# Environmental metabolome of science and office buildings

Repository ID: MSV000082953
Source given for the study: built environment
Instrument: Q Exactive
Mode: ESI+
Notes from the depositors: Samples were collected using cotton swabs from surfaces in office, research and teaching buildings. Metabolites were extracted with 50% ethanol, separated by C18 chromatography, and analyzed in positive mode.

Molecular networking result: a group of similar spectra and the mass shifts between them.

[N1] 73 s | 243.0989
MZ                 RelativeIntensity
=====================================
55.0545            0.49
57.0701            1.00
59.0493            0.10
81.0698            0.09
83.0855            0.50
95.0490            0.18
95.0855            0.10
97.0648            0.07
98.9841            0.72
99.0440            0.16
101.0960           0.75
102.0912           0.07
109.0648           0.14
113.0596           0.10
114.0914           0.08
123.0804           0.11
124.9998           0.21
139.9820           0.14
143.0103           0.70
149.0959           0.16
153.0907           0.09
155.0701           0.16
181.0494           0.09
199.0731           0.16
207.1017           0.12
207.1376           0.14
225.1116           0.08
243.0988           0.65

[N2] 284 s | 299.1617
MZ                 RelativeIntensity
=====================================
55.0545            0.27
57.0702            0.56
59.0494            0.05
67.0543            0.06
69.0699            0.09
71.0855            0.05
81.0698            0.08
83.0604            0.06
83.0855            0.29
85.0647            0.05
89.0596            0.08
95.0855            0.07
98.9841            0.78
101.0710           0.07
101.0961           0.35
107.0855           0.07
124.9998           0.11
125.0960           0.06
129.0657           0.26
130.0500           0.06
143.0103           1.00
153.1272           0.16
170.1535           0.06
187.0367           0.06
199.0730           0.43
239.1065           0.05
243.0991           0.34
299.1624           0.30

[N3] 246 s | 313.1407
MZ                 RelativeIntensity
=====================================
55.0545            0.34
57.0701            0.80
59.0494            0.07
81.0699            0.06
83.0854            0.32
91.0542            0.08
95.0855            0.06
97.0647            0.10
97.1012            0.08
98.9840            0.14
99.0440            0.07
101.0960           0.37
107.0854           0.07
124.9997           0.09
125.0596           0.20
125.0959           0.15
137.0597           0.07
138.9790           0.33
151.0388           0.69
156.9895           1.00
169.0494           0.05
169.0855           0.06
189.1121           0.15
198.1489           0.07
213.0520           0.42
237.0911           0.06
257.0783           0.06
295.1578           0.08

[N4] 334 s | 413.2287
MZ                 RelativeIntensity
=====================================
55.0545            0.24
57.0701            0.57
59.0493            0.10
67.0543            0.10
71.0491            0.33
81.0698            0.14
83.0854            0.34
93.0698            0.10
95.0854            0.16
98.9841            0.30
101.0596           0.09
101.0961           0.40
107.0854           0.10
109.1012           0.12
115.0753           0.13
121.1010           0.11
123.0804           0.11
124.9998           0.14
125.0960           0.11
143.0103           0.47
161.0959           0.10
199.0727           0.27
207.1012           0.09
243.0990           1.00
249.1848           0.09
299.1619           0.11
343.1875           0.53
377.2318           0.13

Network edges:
N4 = N2 +C6H10O2 (114.0670)
N2 = N1 +C4H8 (56.0629)
N3 = N2 +O -H2 (13.9790)

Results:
N2: Formula C12H27O6P, ion [M+H]+. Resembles Bis(2-butoxyethyl) hydrogen phosphate (CCCCOCCOP(=O)(O)OCCOCCCC) but not peak for peak; possibly an isomer.
N4: Best ion formula, uncertain: C18H38O8P+.
N1: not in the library; C8H19O6P as [M+H]+, related to N2 by -C4H8.
N3: N2 +O -H2, so C12H25O7P as [M+H]+; structure inferred from the neighbour only. Most simply CH2 oxidized to a carbonyl, position undetermined.
